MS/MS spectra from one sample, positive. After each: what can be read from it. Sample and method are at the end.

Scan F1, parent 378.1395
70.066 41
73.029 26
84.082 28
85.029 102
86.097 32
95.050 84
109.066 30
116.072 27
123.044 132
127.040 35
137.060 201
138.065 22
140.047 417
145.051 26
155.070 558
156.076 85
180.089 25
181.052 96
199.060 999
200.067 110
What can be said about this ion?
[M+NH4]+ of C15H20O10: Glucosyringic acid, COc1cc(C(=O)O)cc(OC)c1OC1OC(CO)C(O)C(O)C1O, or an isomer much like it. Likely class: Tannins. Estimated probability 0.91. Retention 39 s.
Candidates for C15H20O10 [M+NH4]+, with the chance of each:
Glucosyringic acid, COc1cc(C(=O)O)cc(OC)c1OC1OC(CO)C(O)C(O)C1O (39%)
Benzoic acid + 1O, 2MeO, O-Hex, COc1cc(C(=O)OC2OC(CO)C(O)C(O)C2O)cc(OC)c1O (12%)
other (49%)
Peak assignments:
85.029: C4H5O2+
95.050: C6H7O+
123.044: C7H7O2+
137.060: C8H9O2+
155.070: C8H11O3+
199.060: C9H11O5+

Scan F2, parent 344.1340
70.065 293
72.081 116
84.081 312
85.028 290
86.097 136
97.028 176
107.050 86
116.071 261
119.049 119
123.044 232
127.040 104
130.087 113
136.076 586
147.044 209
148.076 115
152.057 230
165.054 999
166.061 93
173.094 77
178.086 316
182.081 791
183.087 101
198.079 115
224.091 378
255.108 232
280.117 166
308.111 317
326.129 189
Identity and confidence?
Likely formula C15H21NO8 ([M+H]+, ion C15H22NO8+). Likely class: Carboxylic acids and derivatives. Estimated probability 0.95. Retention 23 s.
Candidates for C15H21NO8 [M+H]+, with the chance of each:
O=C(O)C(Cc1ccc(O)cc1)NC1OC(CO)C(O)C(O)C1O (10%)
N-Fructosyl tyrosine, O=C(O)C(Cc1ccc(O)cc1)NCC1(O)OC(CO)C(O)C1O (8%)
N-(1-deoxy-fructopyranos-1-yl)-tyrosine betaine, O=C(O)C(Cc1ccc(O)cc1)NCC1(O)OCC(O)C(O)C1O (8%)
O=C(O)C(Cc1ccc(O)cc1)NC1(CO)OC(CO)C(O)C1O (5%)
O=CC(NC(Cc1ccc(O)cc1)C(=O)O)C(O)C(O)C(O)CO (in silico) (3%)
other (66%)
Peak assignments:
70.065: C4H8N+
72.081: C4H10N+
84.081: C5H10N+
85.028: C4H5O2+
86.097: C5H12N+
97.028: C5H5O2+
107.050: C7H7O+
116.071: C5H10NO2+
119.049: C8H7O+
123.044: C7H7O2+
130.087: C6H12NO2+
136.076: C8H10NO+
147.044: C9H7O2+
148.076: C9H10NO+
165.054: C9H9O3+
178.086: C10H12NO2+
182.081: C9H12NO3+
224.091: C11H14NO4+
255.108: C9H19O8+ loss of C6H3N
280.117: C14H18NO5+ loss of CH2O2 + H2O
308.111: C15H18NO6+ loss of 2 H2O

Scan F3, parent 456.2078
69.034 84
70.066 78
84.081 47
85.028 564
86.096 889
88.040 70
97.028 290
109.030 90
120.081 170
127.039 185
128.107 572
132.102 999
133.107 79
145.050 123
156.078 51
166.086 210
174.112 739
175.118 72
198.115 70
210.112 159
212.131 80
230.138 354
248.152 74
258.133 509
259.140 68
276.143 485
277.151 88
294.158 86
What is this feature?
Likely formula C18H33NO12 ([M+H]+, ion C18H34NO12+). Estimated probability 0.97. Retention 26 s.
Candidates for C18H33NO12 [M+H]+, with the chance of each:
CC(C)CC(NC1OC(CO)C(OC2OC(CO)C(O)C(O)C2O)C(O)C1O)C(=O)O (17%)
other (83%)
Peak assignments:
69.034: C4H5O+
70.066: C4H8N+
84.081: C5H10N+
85.028: C4H5O2+
86.096: C5H12N+
88.040: C3H6NO2+
97.028: C5H5O2+
109.030: C6H5O2+
120.081: C8H10N+
127.039: C6H7O3+
128.107: C7H14NO+
132.102: C6H14NO2+
145.050: C6H9O4+
166.086: C9H12NO2+
174.112: C8H16NO3+
210.112: C11H16NO3+
230.138: C11H20NO4+
258.133: C12H20NO5+
276.143: C12H22NO6+

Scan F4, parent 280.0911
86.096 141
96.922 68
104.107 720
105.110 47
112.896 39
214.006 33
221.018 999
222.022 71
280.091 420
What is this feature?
Glycero-3-phosphocholine, C[N+](C)(C)CCOP(=O)([O-])OCC(O)CO; C8H20NO6P, [M+Na]+. No standard was run. Likely class: Glycerophospholipids. Estimated probability 0.97. Retention 14 s.
Candidates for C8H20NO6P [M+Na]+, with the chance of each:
Glycero-3-phosphocholine, C[N+](C)(C)CCOP(=O)([O-])OCC(O)CO (97%)
other (3%)
Peak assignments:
86.096: C5H12N+
104.107: C5H14NO+ choline
221.018: C5H11NaO6P+ from *CCOP(=O)([O-])OCC(O)CO
280.091: precursor

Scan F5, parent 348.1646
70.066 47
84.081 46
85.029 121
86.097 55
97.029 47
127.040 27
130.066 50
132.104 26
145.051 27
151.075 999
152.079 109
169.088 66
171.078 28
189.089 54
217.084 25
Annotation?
The ion is C15H26NO8+. Likely class: Organooxygen compounds. Estimated probability 1.00. Retention 43 s.
Peak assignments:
85.029: C4H5O2+
97.029: C5H5O2+
151.075: C9H11O2+
189.089: C12H13O2+

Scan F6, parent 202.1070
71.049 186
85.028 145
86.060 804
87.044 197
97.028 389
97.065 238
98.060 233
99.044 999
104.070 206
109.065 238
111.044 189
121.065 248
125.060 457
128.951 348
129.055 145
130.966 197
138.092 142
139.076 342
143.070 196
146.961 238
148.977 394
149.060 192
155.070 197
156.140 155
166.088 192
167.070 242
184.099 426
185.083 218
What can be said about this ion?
The ion is C9H16NO4+. Estimated probability 1.00. Retention 36 s.
Peak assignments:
71.049: C4H7O+
85.028: C4H5O2+
86.060: C4H8NO+
87.044: C4H7O2+
97.028: C5H5O2+
97.065: C6H9O+
98.060: C5H8NO+
99.044: C5H7O2+
104.070: C4H10NO2+ loss of C5H6O2
109.065: C7H9O+ loss of C2H7NO3
111.044: C6H7O2+ loss of C3H9NO2
121.065: C8H9O+ loss of CH7NO3
125.060: C7H9O2+ loss of C2H7NO2
129.055: C6H9O3+ loss of C3H7NO
138.092: C8H12NO+ loss of CH2O2 + H2O
139.076: C8H11O2+ loss of CH5NO2
143.070: C7H11O3+ loss of C2H5NO
149.060: C9H9O2+ loss of 2 H2O + NH3
155.070: C8H11O3+ loss of CH5NO
167.070: C9H11O3+ loss of H2O + NH3

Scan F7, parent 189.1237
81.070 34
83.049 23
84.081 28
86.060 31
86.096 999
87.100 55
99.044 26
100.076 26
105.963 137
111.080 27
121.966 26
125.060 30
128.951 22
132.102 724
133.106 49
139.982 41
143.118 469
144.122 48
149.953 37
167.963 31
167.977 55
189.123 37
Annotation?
Likely formula C8H16N2O3 ([M+H]+, ion C8H17N2O3+). Likely class: Carboxylic acids and derivatives. Estimated probability 0.93. Retention 31 s.
Candidates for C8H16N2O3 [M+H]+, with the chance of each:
Gly-Ile, CCC(C)C(NC(=O)CN)C(=O)O (15%)
Gly-Leu, CC(C)CC(NC(=O)CN)C(=O)O (12%)
other (73%)
Peak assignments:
86.096: C5H12N+
132.102: C6H14NO2+ loss of C2H3NO
143.118: C7H15N2O+ loss of CH2O2
189.123: precursor

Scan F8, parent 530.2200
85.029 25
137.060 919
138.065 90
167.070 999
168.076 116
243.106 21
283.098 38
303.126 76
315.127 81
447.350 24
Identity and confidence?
Likely formula C24H32O12 ([M+NH4]+, ion C24H36NO12+). Estimated probability 0.99. Retention 37 s.
Peak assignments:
137.060: C8H9O2+
167.070: C9H11O3+
303.126: C10H23O10+
315.127: C11H23O10+

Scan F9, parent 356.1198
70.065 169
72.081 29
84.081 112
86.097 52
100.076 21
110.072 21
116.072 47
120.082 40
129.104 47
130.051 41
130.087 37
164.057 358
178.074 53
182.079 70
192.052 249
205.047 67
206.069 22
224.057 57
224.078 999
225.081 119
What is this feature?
Likely formula C13H17N5O7 ([M+H]+, ion C13H18N5O7+). Likely class: Purine nucleosides. Estimated probability 0.97. Retention 31 s.
Candidates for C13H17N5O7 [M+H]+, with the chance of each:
COC(=O)CNc1nc2c(ncn2C2OC(CO)C(O)C2O)c(=O)[nH]1 (in silico) (14%)
other (86%)
Peak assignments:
70.065: C4H8N+
84.081: C5H10N+
86.097: C5H12N+
116.072: C5H10NO2+
120.082: C8H10N+
129.104: C6H13N2O+
205.047: C6H9N2O6+
224.078: C8H10N5O3+

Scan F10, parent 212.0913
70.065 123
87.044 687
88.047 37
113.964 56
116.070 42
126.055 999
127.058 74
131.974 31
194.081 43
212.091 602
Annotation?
Likely formula C10H13NO4 ([M+H]+, ion C10H14NO4+). Estimated probability 0.90. Retention 21 s.
Candidates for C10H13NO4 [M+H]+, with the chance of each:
4-(3-hydroxy-2-methyl-4-oxo-1-pyridinyl)butanoic acid, Cc1c(O)c(=O)ccn1CCCC(=O)O (12%)
4-[5-hydroxy-2-(hydroxymethyl)pyridin-1-ium-1-yl]butanoate, O=C([O-])CCC[n+]1cc(O)ccc1CO (4%)
other (84%)
Peak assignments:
70.065: C4H8N+
87.044: C4H7O2+
116.070: C5H10NO2+ loss of C5H4O2
126.055: C6H8NO2+ loss of C4H6O2
194.081: C10H12NO3+ loss of H2O
212.091: precursor

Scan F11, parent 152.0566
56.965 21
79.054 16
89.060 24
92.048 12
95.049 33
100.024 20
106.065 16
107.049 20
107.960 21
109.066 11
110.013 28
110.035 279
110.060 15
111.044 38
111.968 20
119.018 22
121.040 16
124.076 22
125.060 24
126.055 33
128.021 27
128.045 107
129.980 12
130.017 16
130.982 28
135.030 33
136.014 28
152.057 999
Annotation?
The ion is C5H6N5O+. Estimated probability 0.98. Retention 23 s.
Peak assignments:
110.035: C4H4N3O+ loss of CH2N2
135.030: C5H3N4O+ loss of NH3
152.057: precursor

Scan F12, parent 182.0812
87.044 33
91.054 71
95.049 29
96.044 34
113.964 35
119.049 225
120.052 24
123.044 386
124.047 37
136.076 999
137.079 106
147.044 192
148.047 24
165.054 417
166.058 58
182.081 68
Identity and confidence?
Putatively Tyrosine (C9H11NO3, [M+H]+): NC(Cc1ccc(O)cc1)C(=O)O Stereochemistry is not determined. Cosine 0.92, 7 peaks. Retention 19 s.
Peak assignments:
91.054: C7H7+ loss of C2H5NO3
95.049: C6H7O+ loss of C3H5NO2
119.049: C8H7O+ loss of CH5NO2
123.044: C7H7O2+ loss of C2H5NO
136.076: C8H10NO+ loss of CH2O2
147.044: C9H7O2+ loss of H2O + NH3
165.054: C9H9O3+ loss of NH3
182.081: precursor

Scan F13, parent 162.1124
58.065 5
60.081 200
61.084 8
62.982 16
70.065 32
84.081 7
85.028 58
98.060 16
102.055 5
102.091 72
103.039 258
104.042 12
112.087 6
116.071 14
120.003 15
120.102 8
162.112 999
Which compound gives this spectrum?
The ion is C7H16NO3+. Estimated probability 1.00. Retention 17 s.
Peak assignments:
60.081: C3H10N+
70.065: C4H8N+ loss of C3H8O3
85.028: C4H5O2+ loss of C3H11NO
98.060: C5H8NO+ loss of C2H8O2
102.091: C5H12NO+ loss of C2H4O2
103.039: C4H7O3+ loss of C3H9N
116.071: C5H10NO2+ loss of C2H6O
162.112: precursor

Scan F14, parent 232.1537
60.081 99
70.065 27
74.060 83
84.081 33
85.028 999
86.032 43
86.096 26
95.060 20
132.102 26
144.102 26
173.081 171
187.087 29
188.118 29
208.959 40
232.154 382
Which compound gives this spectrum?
Lipid: CAR 4:0 (C11H21NO4, [M+H]+). Branching and the place of the chain on the backbone are not determined. Retention 29 s.
Peak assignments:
60.081: C3H10N+
74.060: C3H8NO+
85.028: C4H5O2+
173.081: C8H13O4+ loss of C3H9N
232.154: precursor

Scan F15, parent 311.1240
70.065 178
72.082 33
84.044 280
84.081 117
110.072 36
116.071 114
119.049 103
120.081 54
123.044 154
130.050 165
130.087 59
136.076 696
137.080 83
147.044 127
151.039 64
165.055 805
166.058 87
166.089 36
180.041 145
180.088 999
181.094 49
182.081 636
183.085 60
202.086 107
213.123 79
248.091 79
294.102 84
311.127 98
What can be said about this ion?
Glutamyltyrosine, NC(CCC(=O)NC(Cc1ccc(O)cc1)C(=O)O)C(=O)O; C14H18N2O6, [M+H]+. No standard was run. Likely class: Carboxylic acids and derivatives. Estimated probability 0.91. Retention 29 s.
Candidates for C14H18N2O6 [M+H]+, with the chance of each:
Glutamyltyrosine, NC(CCC(=O)NC(Cc1ccc(O)cc1)C(=O)O)C(=O)O (91%)
other (9%)
Peak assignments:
70.065: C4H8N+
84.044: C4H6NO+
84.081: C5H10N+
116.071: C5H10NO2+
119.049: C8H7O+
120.081: C8H10N+ phenylalanine immonium
123.044: C7H7O2+
130.050: C5H8NO3+ from *C(=O)CCC(N)C(=O)O
130.087: C6H12NO2+
136.076: C8H10NO+ tyrosine immonium
147.044: C9H7O2+
151.039: C8H7O3+
165.055: C9H9O3+ from *C(Cc1ccc(O)cc1)C(=O)O
180.088: C6H14NO5+
182.081: C9H12NO3+ from *NC(Cc1ccc(O)cc1)C(=O)O
202.086: C12H12NO2+
213.123: C10H17N2O3+ loss of C4H2O3
248.091: C13H14NO4+ loss of CH5NO2
311.127: precursor

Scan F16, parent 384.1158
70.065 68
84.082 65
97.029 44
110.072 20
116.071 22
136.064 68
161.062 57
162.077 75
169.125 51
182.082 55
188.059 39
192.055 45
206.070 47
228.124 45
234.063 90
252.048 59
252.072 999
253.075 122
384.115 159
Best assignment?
Level 3: C14H17N5O8 | [M+H]+ | S-N6-succinyladenosine or isomer | c1nc(NC(CC(=O)O)C(=O)O)c2ncn(C3OC(CO)C(O)C3O)c2n1. (Purine nucleosides). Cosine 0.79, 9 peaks. Retention 32 s.
Peak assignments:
162.077: C7H8N5+
206.070: C13H8N3+
234.063: C9H8N5O3+
252.072: C9H10N5O4+
384.115: precursor

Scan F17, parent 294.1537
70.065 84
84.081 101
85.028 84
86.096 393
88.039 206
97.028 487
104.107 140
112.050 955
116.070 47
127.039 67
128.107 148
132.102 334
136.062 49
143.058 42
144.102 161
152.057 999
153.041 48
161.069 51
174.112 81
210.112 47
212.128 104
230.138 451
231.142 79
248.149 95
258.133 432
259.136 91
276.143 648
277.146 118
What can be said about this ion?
Likely formula C12H23NO7 ([M+H]+, ion C12H24NO7+). Estimated probability 0.93. Retention 22 s.
Peak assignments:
70.065: C4H8N+
84.081: C5H10N+
85.028: C4H5O2+
86.096: C5H12N+
88.039: C3H6NO2+
97.028: C5H5O2+
104.107: C5H14NO+
116.070: C5H10NO2+
127.039: C6H7O3+
128.107: C7H14NO+
132.102: C6H14NO2+
136.062: C4H10NO4+
144.102: C7H14NO2+
152.057: C4H10NO5+
174.112: C8H16NO3+
210.112: C11H16NO3+ loss of CH8O4
212.128: C11H18NO3+ loss of CH6O4
230.138: C11H20NO4+ loss of CH2O2 + H2O
248.149: C11H22NO5+ loss of CH2O2
258.133: C12H20NO5+ loss of 2 H2O
276.143: C12H22NO6+ loss of H2O

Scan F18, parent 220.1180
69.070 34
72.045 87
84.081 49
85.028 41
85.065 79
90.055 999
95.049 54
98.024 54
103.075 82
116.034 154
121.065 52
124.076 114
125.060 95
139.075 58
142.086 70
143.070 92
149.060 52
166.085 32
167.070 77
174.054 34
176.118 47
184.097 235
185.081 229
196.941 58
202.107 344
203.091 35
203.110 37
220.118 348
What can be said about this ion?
The ion is C9H18NO5+. Estimated probability 1.00. Retention 32 s.
Peak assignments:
72.045: C3H6NO+
84.081: C5H10N+
85.028: C4H5O2+
85.065: C5H9O+
90.055: C3H8NO2+
95.049: C6H7O+
98.024: C4H4NO2+
103.075: C5H11O2+
116.034: C4H6NO3+
121.065: C8H9O+ loss of CH9NO4
124.076: C7H10NO+ loss of C2H8O4
125.060: C7H9O2+ loss of C2H9NO3
139.075: C8H11O2+ loss of CH7NO3
142.086: C7H12NO2+ loss of C2H6O3
143.070: C7H11O3+ loss of C2H7NO2
149.060: C9H9O2+ loss of H9NO3
167.070: C9H11O3+ loss of 2 H2O + NH3
184.097: C9H14NO3+ loss of 2 H2O
185.081: C9H13O4+ loss of H2O + NH3
202.107: C9H16NO4+ loss of H2O
220.118: precursor

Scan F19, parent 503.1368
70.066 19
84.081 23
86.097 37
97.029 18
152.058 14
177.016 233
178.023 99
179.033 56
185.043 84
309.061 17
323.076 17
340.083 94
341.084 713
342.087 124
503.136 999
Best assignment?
Likely formula C19H28O14 ([M+Na]+, ion C19H28NaO14+). Likely class: Organooxygen compounds. Estimated probability 0.98. Retention 24 s.
Candidates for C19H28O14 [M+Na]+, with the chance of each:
COc1cc(O)cc(OC2OC(CO)C(O)C(O)C2O)c1OC1OC(CO)C(O)C(O)C1O (in silico) (11%)
COc1c(OC2OC(CO)C(O)C(O)C2O)ccc(OC2OC(CO)C(O)C(O)C2O)c1O (in silico) (4%)
COc1cc(OC2OC(CO)C(O)C(O)C2O)cc(O)c1OC1OC(CO)C(O)C(O)C1O (in silico) (4%)
other (81%)
Peak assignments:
177.016: C7H6NaO4+
179.033: C9H7O4+
185.043: C6H10NaO5+
341.084: C13H18NaO9+
503.136: precursor

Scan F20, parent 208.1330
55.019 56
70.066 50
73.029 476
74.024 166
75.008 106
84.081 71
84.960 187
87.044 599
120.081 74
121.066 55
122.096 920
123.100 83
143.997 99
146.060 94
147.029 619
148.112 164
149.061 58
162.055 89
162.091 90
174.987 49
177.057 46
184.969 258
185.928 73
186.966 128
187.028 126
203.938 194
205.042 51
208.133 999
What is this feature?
The ion is C12H18NO2+. Estimated probability 0.92. Retention 37 s.
Peak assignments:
55.019: C3H3O+
70.066: C4H8N+
73.029: C3H5O2+
74.024: C2H4NO2+
84.081: C5H10N+
87.044: C4H7O2+
120.081: C8H10N+ loss of C4H8O2
122.096: C8H12N+ loss of C4H6O2
146.060: C9H8NO+ loss of C3H10O
148.112: C10H14N+ loss of C2H4O2
149.061: C9H9O2+ loss of C3H9N
162.091: C10H12NO+ loss of C2H6O
208.133: precursor

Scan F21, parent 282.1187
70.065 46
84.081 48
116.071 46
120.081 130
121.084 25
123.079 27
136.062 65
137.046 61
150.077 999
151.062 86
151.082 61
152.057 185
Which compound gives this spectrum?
The ion is C11H16N5O4+. Likely class: Purine nucleosides. Estimated probability 1.00. Retention 26 s.
Peak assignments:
70.065: C4H8N+
84.081: C5H10N+
116.071: C5H10NO2+
120.081: C8H10N+
136.062: C5H6N5+
137.046: C5H5N4O+
150.077: C6H8N5+
151.062: C6H7N4O+
152.057: C5H6N5O+

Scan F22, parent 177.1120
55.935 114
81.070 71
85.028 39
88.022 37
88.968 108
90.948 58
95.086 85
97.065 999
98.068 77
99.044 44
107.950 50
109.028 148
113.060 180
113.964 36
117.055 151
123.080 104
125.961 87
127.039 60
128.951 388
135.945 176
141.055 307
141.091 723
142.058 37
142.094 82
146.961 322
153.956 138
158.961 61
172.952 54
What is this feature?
Likely formula C8H16O4 ([M+H]+, ion C8H17O4+). Estimated probability 0.95. Retention 37 s.
Peak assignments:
81.070: C6H9+ loss of C2H8O4
95.086: C7H11+ loss of CH6O4
97.065: C6H9O+ loss of C2H8O3
99.044: C5H7O2+ loss of C3H10O2
113.060: C6H9O2+ loss of C2H8O2
117.055: C5H9O3+ loss of C3H8O
141.091: C8H13O2+ loss of 2 H2O

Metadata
Organism or sample type: Homo sapiens
Mass spectrometer: Q Exactive
Preparation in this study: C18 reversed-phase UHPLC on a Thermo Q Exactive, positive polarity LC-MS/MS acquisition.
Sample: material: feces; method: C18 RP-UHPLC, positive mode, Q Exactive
Data set: ONR HumanStudy
MassIVE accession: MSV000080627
